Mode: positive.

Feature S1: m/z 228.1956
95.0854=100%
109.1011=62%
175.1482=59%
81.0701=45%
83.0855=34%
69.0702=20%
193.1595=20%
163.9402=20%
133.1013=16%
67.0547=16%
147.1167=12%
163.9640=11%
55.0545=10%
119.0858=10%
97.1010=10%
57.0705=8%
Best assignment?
The ion is C13H26NO2+. Confidence 1.00. Retention 341 s.
Peak formulas, by exact mass: 55.0545 = C4H7+ (C9H19NO2 lost); 57.0705 = C4H9+ (C9H17NO2 lost); 67.0547 = C5H7+ (C8H19NO2 lost); 69.0702 = C5H9+ (C8H17NO2 lost); 81.0701 = C6H9+ (C7H17NO2 lost); 83.0855 = C6H11+ (C7H15NO2 lost); 95.0854 = C7H11+ (C6H15NO2 lost); 97.1010 = C7H13+ (C6H13NO2 lost); 109.1011 = C8H13+ (C5H13NO2 lost); 119.0858 = C9H11+ (C4H15NO2 lost); 133.1013 = C10H13+ (C3H13NO2 lost); 147.1167 = C11H15+ (C2H11NO2 lost); 175.1482 = C13H19+ (2 H2O + NH3 lost); 193.1595 = C13H21O+ (H2O + NH3 lost)

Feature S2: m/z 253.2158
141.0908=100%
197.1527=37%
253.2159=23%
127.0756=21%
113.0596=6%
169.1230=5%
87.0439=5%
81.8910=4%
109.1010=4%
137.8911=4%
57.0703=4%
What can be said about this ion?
The ion is C16H29O2+. Confidence 0.99. Retention 388 s.
Peak formulas, by exact mass: 87.0439 = C4H7O2+ (C12H22 lost); 113.0596 = C6H9O2+ (C10H20 lost); 127.0756 = C7H11O2+ (C9H18 lost); 141.0908 = C8H13O2+ (C8H16 lost); 169.1230 = C10H17O2+ (C6H12 lost); 197.1527 = C12H21O2+ (C4H8 lost); 253.2159 = C16H29O2+ (precursor)

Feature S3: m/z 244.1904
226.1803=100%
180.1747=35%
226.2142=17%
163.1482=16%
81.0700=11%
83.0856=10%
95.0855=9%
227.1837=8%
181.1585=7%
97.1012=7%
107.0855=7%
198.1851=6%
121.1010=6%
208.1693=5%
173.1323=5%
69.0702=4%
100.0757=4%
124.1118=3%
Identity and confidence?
Ion C13H26NO3+, likely [M+H]+ of C13H25NO3; structure open. Confidence 0.98. Retention 323 s.
Candidates for C13H25NO3 [M+H]+, with the chance of each: 13-amino-13-oxotridecanoic acid, NC(=O)CCCCCCCCCCCC(=O)O (in silico): 0.21; other: 0.79
Peak formulas, by exact mass: 69.0702 = C5H9+ (C8H17NO3 lost); 81.0700 = C6H9+ (C7H17NO3 lost); 83.0856 = C6H11+ (C7H15NO3 lost); 95.0855 = C7H11+ (C6H15NO3 lost); 97.1012 = C7H13+ (C6H13NO3 lost); 100.0757 = C5H10NO+ (C8H16O2 lost); 107.0855 = C8H11+ (C5H15NO3 lost); 121.1010 = C9H13+ (C4H13NO3 lost); 163.1482 = C12H19+ (CH7NO3 lost); 173.1323 = C13H17+ (H9NO3 lost); 180.1747 = C12H22N+ (CH2O2 + H2O lost); 181.1585 = C12H21O+ (CH5NO2 lost); 198.1851 = C12H24NO+ (CH2O2 lost); 208.1693 = C13H22NO+ (2 H2O lost); 226.1803 = C13H24NO2+ (H2O lost)

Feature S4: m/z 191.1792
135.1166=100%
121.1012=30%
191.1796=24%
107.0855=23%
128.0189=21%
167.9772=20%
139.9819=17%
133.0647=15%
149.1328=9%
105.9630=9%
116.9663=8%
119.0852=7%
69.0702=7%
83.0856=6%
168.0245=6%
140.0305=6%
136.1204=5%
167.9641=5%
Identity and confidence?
The ion is C14H23+. Confidence 1.00. Retention 378 s.
Candidates for C14H24O [M+H-H2O]+, with the chance of each: CC(C)=CC1(O)C2(C)CCC(C2)C1(C)C: 0.08; 2-methyl-4-(2,6,6-trimethylcyclohexen-1-yl)but-3-en-2-ol, CC1=C(C=CC(C)(C)O)C(C)(C)CCC1: 0.04; 1,2,3,3,5,6-hexamethylbicyclo[2.2.2]oct-5-en-2-ol, CC1=C(C)C2(C)CCC1C(C)(C)C2(C)O: 0.03; other: 0.85
Peak formulas, by exact mass: 69.0702 = C5H9+ (C9H14 lost); 83.0856 = C6H11+ (C8H12 lost); 107.0855 = C8H11+ (C6H12 lost); 119.0852 = C9H11+ (C5H12 lost); 121.1012 = C9H13+ (C5H10 lost); 135.1166 = C10H15+ (C4H8 lost); 149.1328 = C11H17+ (C3H6 lost); 191.1796 = C14H23+ (precursor)

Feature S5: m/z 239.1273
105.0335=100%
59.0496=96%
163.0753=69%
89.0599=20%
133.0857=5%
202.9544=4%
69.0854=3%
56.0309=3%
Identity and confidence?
Ion C13H19O4+, likely [M+H]+ of C13H18O4; structure open. Confidence 0.98. Retention 322 s.
Candidates for C13H18O4 [M+H]+, with the chance of each: 2-[2-(2-methoxyethoxy)ethoxy]-1-phenylethanone, COCCOCCOCC(=O)c1ccccc1: 0.14; 1-(2-hydroxypropoxy)propan-2-yl benzoate, CC(O)COCC(C)OC(=O)c1ccccc1: 0.09; other: 0.77
Peak formulas, by exact mass: 59.0496 = C3H7O+ (C10H12O3 lost); 89.0599 = C4H9O2+ (C9H10O2 lost); 105.0335 = C7H5O+ (C6H14O3 lost); 133.0857 = C6H13O3+ (C7H6O lost); 163.0753 = C10H11O2+ (C3H8O2 lost)

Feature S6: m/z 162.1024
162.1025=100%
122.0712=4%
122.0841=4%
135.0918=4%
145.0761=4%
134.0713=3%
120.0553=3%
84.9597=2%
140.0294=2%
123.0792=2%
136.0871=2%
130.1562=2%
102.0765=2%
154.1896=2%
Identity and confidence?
Ion C9H12N3+, likely [M+H]+ of C9H11N3; structure open. Confidence 0.81. Retention 474 s.
Candidates for C9H11N3 [M+H]+, with the chance of each: 3-methyl-3,4-dihydro-1,7-naphthyridin-8-amine, CC1C=Nc2c(ccnc2N)C1: 0.16; Nc1ncnc2c1C1CCCC21: 0.06; 2-(cyclopenten-1-yl)pyrimidin-5-amine, Nc1cnc(C2=CCCC2)nc1: 0.05; other: 0.73
Peak formulas, by exact mass: 120.0553 = C6H6N3+ (C3H6 lost); 122.0712 = C6H8N3+ (C3H4 lost); 122.0841 = C7H10N2+•; 123.0792 = C6H9N3+•; 134.0713 = C7H8N3+ (C2H4 lost); 135.0918 = C8H11N2+ (HCN lost); 136.0871 = C7H10N3+ (C2H2 lost); 145.0761 = C9H9N2+ (NH3 lost); 162.1025 = C9H12N3+ (precursor)

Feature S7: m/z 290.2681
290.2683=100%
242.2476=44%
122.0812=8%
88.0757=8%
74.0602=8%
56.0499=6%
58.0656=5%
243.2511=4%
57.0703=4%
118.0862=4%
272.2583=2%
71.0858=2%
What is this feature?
Ion C16H36NO3+, likely [M+H]+ of C16H35NO3; structure open. Confidence 0.90. Retention 359 s.
Candidates for C16H35NO3 [M+H]+, with the chance of each: N,N-bis(2-hydroxyethyl)dodecan-1-amine oxide, CCCCCCCCCCCC[N+]([O-])(CCO)CCO: 0.49; other: 0.51
Peak formulas, by exact mass: 56.0499 = C3H6N+; 57.0703 = C4H9+; 58.0656 = C3H8N+; 71.0858 = C5H11+; 74.0602 = C3H8NO+; 88.0757 = C4H10NO+; 118.0862 = C5H12NO2+ (C11H24O lost); 122.0812 = C4H12NO3+ (C12H24 lost); 242.2476 = C15H32NO+ (CH4O2 lost); 272.2583 = C16H34NO2+ (H2O lost); 290.2683 = C16H36NO3+ (precursor)

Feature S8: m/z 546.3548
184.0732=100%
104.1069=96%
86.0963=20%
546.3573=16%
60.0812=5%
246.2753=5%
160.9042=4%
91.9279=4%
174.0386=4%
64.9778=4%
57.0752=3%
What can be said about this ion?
lysophosphatidylcholine; LPC 20:3; C28H52NO7P; [M+H]+. Retention 430 s.
Peak formulas, by exact mass: 60.0812 = C3H10N+; 86.0963 = C5H12N+; 104.1069 = C5H14NO+; 184.0732 = C5H15NO4P+; 546.3573 = C28H53NO7P+ (precursor)

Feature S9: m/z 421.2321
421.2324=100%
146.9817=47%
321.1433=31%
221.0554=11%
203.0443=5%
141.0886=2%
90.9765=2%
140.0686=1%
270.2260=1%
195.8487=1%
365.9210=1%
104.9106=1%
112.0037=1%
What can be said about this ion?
Ion C18H39NaO7P+, likely [M+Na]+ of C18H39O7P; structure open. Confidence 1.00. Retention 449 s.
Candidates for C18H39O7P [M+Na]+, with the chance of each: Tri(butoxyethyl)phosphate, CCCCOCCOP(=O)(OCCOCCCC)OCCOCCCC: 0.17; other: 0.83
Peak formulas, by exact mass: 141.0886 = C6H14NaO2+; 146.9817 = C2H5NaO4P+; 203.0443 = C6H13NaO4P+; 221.0554 = C6H15NaO5P+; 321.1433 = C12H27NaO6P+ (C6H12O lost); 421.2324 = C18H39NaO7P+ (precursor)

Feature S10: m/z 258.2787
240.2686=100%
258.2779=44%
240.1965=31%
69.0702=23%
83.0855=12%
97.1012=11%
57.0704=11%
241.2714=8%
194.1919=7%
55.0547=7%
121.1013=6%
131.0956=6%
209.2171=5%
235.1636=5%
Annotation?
Ion C16H36NO+, likely [M+H]+ of C16H35NO; structure open. Confidence 0.95. Retention 343 s.
Candidates for C16H35NO [M+H]+, with the chance of each: 1-aminohexadecan-2-ol, CCCCCCCCCCCCCCC(O)CN: 0.22; CCCCCCCCCCCCC(O)CCCN (in silico): 0.03; other: 0.75
Peak formulas, by exact mass: 55.0547 = C4H7+; 57.0704 = C4H9+; 69.0702 = C5H9+ (C11H27NO lost); 83.0855 = C6H11+ (C10H25NO lost); 97.1012 = C7H13+ (C9H23NO lost); 240.2686 = C16H34N+ (H2O lost); 258.2779 = C16H36NO+ (precursor)

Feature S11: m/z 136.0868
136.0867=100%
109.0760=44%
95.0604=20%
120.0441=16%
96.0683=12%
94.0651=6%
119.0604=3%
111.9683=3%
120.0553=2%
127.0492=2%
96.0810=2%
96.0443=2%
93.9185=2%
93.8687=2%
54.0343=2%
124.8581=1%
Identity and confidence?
The ion is C7H10N3+. Confidence 1.00. Retention 558 s.
Peak formulas, by exact mass: 94.0651 = C6H8N+ (CH2N2 lost); 95.0604 = C5H7N2+ (C2H3N lost); 96.0810 = C6H10N+ (CN2 lost); 109.0760 = C6H9N2+ (HCN lost); 119.0604 = C7H7N2+ (NH3 lost); 120.0553 = C6H6N3+ (CH4 lost); 136.0867 = C7H10N3+ (precursor)

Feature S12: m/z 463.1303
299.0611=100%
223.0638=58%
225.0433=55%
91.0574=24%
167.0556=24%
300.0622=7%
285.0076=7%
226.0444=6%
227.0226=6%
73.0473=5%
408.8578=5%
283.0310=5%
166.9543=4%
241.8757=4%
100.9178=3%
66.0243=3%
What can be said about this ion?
The ion is C23H22F3N2O3S+. Confidence 0.92. Retention 512 s.
Peak formulas, by exact mass: 91.0574 = C4H11S+; 299.0611 = C16H13NO3S+•

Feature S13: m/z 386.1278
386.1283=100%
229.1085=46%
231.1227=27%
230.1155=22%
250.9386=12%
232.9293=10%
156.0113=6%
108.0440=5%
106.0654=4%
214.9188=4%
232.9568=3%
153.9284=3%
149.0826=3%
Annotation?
Ion C18H20N5O3S+, likely [M+H]+ of C18H19N5O3S; structure open. Class: Benzene and substituted derivatives. Confidence 0.98. Retention 372 s.
Candidates for C18H19N5O3S [M+H]+, with the chance of each: Nc1ccc(S(=O)(=O)Nc2nc3ccccc3nc2N2CCOCC2)cc1: 0.11; other: 0.89
Peak formulas, by exact mass: 106.0654 = C7H8N+; 108.0440 = C6H6NO+; 149.0826 = C7H9N4+; 156.0113 = C6H6NO2S+; 229.1085 = C12H13N4O+ (C6H7NO2S lost); 230.1155 = C12H14N4O+•; 386.1283 = C18H20N5O3S+ (precursor)

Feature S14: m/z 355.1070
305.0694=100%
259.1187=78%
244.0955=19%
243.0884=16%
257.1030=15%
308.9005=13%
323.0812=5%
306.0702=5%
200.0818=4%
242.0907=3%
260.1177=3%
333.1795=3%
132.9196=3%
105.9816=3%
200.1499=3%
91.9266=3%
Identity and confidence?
Ion C14H19N4O5S+, likely [M+H]+ of C14H18N4O5S; structure open. Confidence 0.96. Retention 311 s.
Peak formulas, by exact mass: 244.0955 = C12H12N4O2+•; 257.1030 = C13H13N4O2+ (CH6O3S lost); 259.1187 = C13H15N4O2+ (CH4O3S lost); 305.0694 = C13H13N4O3S+ (CH6O2 lost); 323.0812 = C13H15N4O4S+ (CH4O lost)

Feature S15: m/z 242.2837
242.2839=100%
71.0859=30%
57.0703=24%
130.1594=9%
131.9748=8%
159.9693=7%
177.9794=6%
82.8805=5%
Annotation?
The ion is C16H36N+. Class: Organonitrogen compounds. Confidence 1.00. Retention 381 s.
Peak formulas, by exact mass: 57.0703 = C4H9+ (C12H27N lost); 71.0859 = C5H11+ (C11H25N lost); 130.1594 = C8H20N+ (C8H16 lost); 242.2839 = C16H36N+ (precursor)

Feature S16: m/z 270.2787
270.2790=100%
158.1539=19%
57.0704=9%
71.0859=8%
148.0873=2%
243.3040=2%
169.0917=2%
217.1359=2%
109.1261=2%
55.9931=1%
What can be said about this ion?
Ion C17H36NO+, likely [M+H]+ of C17H35NO; structure open. Confidence 0.95. Retention 523 s.
Candidates for C17H35NO [M+H]+, with the chance of each: N,N-bis(2-ethylhexyl)formamide, CCCCC(CC)CN(C=O)CC(CC)CCCC: 0.28; N,N-dioctylformamide, CCCCCCCCN(C=O)CCCCCCCC: 0.06; N-octylnonanamide, CCCCCCCCNC(=O)CCCCCCCC: 0.04; other: 0.62
Peak formulas, by exact mass: 57.0704 = C4H9+; 71.0859 = C5H11+ (C12H25NO lost); 158.1539 = C9H20NO+ (C8H16 lost); 270.2790 = C17H36NO+ (precursor)

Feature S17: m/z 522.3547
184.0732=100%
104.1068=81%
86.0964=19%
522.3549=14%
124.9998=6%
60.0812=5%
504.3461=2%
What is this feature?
[M+H]+ of LPC 18:1, C26H52NO7P (rule-based lipid annotation). Retention 435 s.
Peak formulas, by exact mass: 60.0812 = C3H10N+; 86.0964 = C5H12N+; 104.1068 = C5H14NO+; 124.9998 = C2H6O4P+; 184.0732 = C5H15NO4P+; 522.3549 = C26H53NO7P+ (precursor)

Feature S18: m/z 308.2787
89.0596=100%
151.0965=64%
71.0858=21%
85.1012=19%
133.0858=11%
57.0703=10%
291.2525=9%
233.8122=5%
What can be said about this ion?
Ion C16H38NO4+, likely [M+NH4]+ of C16H34O4; structure open. Confidence 0.97. Retention 432 s.
Candidates for C16H34O4 [M+NH4]+, with the chance of each: 2-[2-(2-decoxyethoxy)ethoxy]ethanol, CCCCCCCCCCOCCOCCOCCO: 0.49; 2-[2-[2-(8-methylnonoxy)ethoxy]ethoxy]ethanol, CC(C)CCCCCCCOCCOCCOCCO: 0.14; 2-[2-[2-(3-methylnonoxy)ethoxy]ethoxy]ethanol, CCCCCCC(C)CCOCCOCCOCCO: 0.06; 2-[2-[2-(7-methylnonoxy)ethoxy]ethoxy]ethanol, CCC(C)CCCCCCOCCOCCOCCO: 0.04; other: 0.27
Peak formulas, by exact mass: 57.0703 = C4H9+; 71.0858 = C5H11+; 85.1012 = C6H13+; 151.0965 = C6H15O4+ (C10H23N lost); 291.2525 = C16H35O4+ (NH3 lost)

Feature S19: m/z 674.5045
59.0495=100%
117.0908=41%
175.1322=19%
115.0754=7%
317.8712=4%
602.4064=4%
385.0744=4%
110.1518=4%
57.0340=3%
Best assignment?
[M+NH4]+ of C33H68O12: PPG (11), CC(O)COC(C)COC(C)COC(C)COC(C)COC(C)COC(C)COC(C)COC(C)COC(C)COC(C)CO. Class: Organooxygen compounds. Confidence 0.93. Retention 395 s.
Candidates for C33H68O12 [M+NH4]+, with the chance of each: PPG (11), CC(O)COC(C)COC(C)COC(C)COC(C)COC(C)COC(C)COC(C)COC(C)COC(C)COC(C)CO: 0.93; other: 0.07
Peak formulas, by exact mass: 59.0495 = C3H7O+; 115.0754 = C6H11O2+; 117.0908 = C6H13O2+; 175.1322 = C9H19O3+

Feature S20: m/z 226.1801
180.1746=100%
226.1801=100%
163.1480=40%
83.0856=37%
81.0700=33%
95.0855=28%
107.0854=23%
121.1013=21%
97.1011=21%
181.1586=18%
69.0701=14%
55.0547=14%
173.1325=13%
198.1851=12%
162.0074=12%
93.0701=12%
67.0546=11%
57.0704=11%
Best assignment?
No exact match. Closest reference: FA 13:1;O2 ([M+H-H2O]+ 227.1642), shifted by -0.9840 (+HN -O). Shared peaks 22, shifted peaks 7. That gives C13H24NO2+. Most simply O replaced by NH (such as acid to amide), position undetermined. The formula is firmer than the structure. Retention 323 s.
Peak formulas, by exact mass: 55.0547 = C4H7+ (C9H17NO2 lost); 57.0704 = C4H9+ (C9H15NO2 lost); 67.0546 = C5H7+ (C8H17NO2 lost); 69.0701 = C5H9+ (C8H15NO2 lost); 81.0700 = C6H9+ (C7H15NO2 lost); 83.0856 = C6H11+ (C7H13NO2 lost); 93.0701 = C7H9+ (C6H15NO2 lost); 95.0855 = C7H11+ (C6H13NO2 lost); 97.1011 = C7H13+ (C6H11NO2 lost); 107.0854 = C8H11+ (C5H13NO2 lost); 121.1013 = C9H13+ (C4H11NO2 lost); 163.1480 = C12H19+ (CH5NO2 lost); 180.1746 = C12H22N+ (CH2O2 lost); 181.1586 = C12H21O+ (CH3NO lost); 226.1801 = C13H24NO2+ (precursor)

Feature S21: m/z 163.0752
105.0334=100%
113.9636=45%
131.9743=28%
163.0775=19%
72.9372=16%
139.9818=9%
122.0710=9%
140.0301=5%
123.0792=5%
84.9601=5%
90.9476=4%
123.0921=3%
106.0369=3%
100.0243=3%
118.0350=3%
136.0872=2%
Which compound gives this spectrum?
The ion is C10H11O2+. Confidence 0.92. Retention 454 s.
Candidates, with the chance of each: Benzoylacetone, CC(=O)CC(=O)c1ccccc1 as [M+H]+: 0.30; Allyl benzoate, C=CCOC(=O)c1ccccc1 as [M+H]+: 0.06; 2-hydroxypropyl benzoate, CC(O)COC(=O)c1ccccc1 as [M+H-H2O]+: 0.05; 3-hydroxypropyl benzoate, O=C(OCCCO)c1ccccc1 as [M+H-H2O]+: 0.03; other: 0.56
Peak formulas, by exact mass: 105.0334 = C7H5O+ (C3H6O lost)

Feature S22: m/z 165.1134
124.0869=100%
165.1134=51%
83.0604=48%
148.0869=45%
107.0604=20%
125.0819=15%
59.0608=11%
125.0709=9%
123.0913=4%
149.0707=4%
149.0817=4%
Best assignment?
The ion is C8H13N4+. Confidence 1.00. Retention 544 s.
Peak formulas, by exact mass: 59.0608 = C2H7N2+ (C6H6N2 lost); 83.0604 = C4H7N2+ (C4H6N2 lost); 107.0604 = C6H7N2+ (C2H6N2 lost); 123.0913 = C7H11N2+ (CH2N2 lost); 124.0869 = C6H10N3+ (C2H3N lost); 125.0819 = C5H9N4+ (C3H4 lost); 148.0869 = C8H10N3+ (NH3 lost); 165.1134 = C8H13N4+ (precursor)

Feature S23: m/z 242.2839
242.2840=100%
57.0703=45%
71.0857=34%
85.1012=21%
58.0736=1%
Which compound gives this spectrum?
The ion is C16H36N+. Class: Organonitrogen compounds. Confidence 1.00. Retention 442 s.
Peak formulas, by exact mass: 57.0703 = C4H9+ (C12H27N lost); 71.0857 = C5H11+ (C11H25N lost); 85.1012 = C6H13+ (C10H23N lost); 242.2840 = C16H36N+ (precursor)

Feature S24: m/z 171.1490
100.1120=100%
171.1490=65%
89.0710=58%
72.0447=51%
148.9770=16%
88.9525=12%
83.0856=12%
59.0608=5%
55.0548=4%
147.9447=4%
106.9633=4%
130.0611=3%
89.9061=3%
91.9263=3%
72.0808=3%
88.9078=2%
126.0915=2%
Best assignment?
Ion C9H19N2O+, likely [M+H]+ of C9H18N2O; structure open. Confidence 0.91. Retention 552 s.
Peak formulas, by exact mass: 55.0548 = C4H7+ (C5H12N2O lost); 59.0608 = C2H7N2+ (C7H12O lost); 72.0447 = C3H6NO+ (C6H13N lost); 83.0856 = C6H11+ (C3H8N2O lost); 89.0710 = C3H9N2O+ (C6H10 lost); 100.1120 = C6H14N+ (C3H5NO lost); 171.1490 = C9H19N2O+ (precursor)

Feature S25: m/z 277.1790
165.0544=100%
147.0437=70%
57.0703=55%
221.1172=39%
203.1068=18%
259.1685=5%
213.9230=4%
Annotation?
The ion is C17H25O3+. Confidence 1.00. Retention 419 s.
Peak formulas, by exact mass: 57.0703 = C4H9+; 147.0437 = C9H7O2+ (C8H18O lost); 165.0544 = C9H9O3+ (C8H16 lost); 203.1068 = C13H15O2+ (C4H10O lost); 221.1172 = C13H17O3+ (C4H8 lost); 259.1685 = C17H23O2+ (H2O lost)

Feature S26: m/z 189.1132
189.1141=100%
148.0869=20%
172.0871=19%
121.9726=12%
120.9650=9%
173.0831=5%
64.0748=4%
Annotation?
The ion is C10H13N4+. Confidence 0.99. Retention 519 s.
Peak formulas, by exact mass: 148.0869 = C8H10N3+ (C2H3N lost); 172.0871 = C10H10N3+ (NH3 lost); 189.1141 = C10H13N4+ (precursor)

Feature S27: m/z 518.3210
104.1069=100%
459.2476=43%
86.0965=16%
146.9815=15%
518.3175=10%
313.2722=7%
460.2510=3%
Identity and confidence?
Lipid LPC 16:0 (C24H50NO7P, [M+Na]+), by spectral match. Branching and the place of the chain on the backbone are not determined. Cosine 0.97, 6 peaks. Retention 425 s.
Peak formulas, by exact mass: 86.0965 = C5H12N+; 104.1069 = C5H14NO+; 146.9815 = C2H5NaO4P+; 459.2476 = C21H41NaO7P+ (C3H9N lost); 518.3175 = C24H50NNaO7P+ (precursor)

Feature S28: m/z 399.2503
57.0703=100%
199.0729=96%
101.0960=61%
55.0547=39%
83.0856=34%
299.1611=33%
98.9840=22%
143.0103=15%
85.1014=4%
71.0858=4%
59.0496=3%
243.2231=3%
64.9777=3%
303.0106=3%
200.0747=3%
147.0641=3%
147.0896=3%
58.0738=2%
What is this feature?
[M+H]+ of C18H39O7P: Tri(butoxyethyl)phosphate, CCCCOCCOP(=O)(OCCOCCCC)OCCOCCCC. Class: Organic phosphoric acids and derivatives. Confidence 0.97. Retention 448 s.
Candidates for C18H39O7P [M+H]+, with the chance of each: Tri(butoxyethyl)phosphate, CCCCOCCOP(=O)(OCCOCCCC)OCCOCCCC: 0.97; other: 0.03
Peak formulas, by exact mass: 55.0547 = C4H7+; 57.0703 = C4H9+; 83.0856 = C6H11+; 85.1014 = C6H13+; 98.9840 = H4O4P+; 101.0960 = C6H13O+; 143.0103 = C2H8O5P+; 199.0729 = C6H16O5P+; 299.1611 = C12H28O6P+ (C6H12O lost)

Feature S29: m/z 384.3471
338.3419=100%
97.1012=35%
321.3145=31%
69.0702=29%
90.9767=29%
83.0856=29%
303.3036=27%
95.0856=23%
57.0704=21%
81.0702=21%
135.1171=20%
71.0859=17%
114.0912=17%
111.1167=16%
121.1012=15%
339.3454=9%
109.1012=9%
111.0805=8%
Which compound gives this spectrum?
Ion C23H46NO3+, likely [M+H]+ of C23H45NO3; structure open. Confidence 0.97. Retention 557 s.
Peak formulas, by exact mass: 57.0704 = C4H9+; 69.0702 = C5H9+; 71.0859 = C5H11+; 81.0702 = C6H9+; 83.0856 = C6H11+; 95.0856 = C7H11+; 97.1012 = C7H13+; 109.1012 = C8H13+; 111.0805 = C7H11O+; 111.1167 = C8H15+; 114.0912 = C6H12NO+; 121.1012 = C9H13+; 135.1171 = C10H15+; 303.3036 = C22H39+ (CH7NO3 lost); 321.3145 = C22H41O+ (CH5NO2 lost); 338.3419 = C22H44NO+ (CH2O2 lost)

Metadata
Organism: Homo sapiens
Instrument: Q Exactive
Extract: 80% ethanol
Method: Kinetex 2.6 um C18
Dose: dilution factor 125
Material: serum (NIST SRM 1950)
Dataset: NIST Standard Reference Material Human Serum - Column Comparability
Keywords: GNPS, NIST, Serum, Chromatography
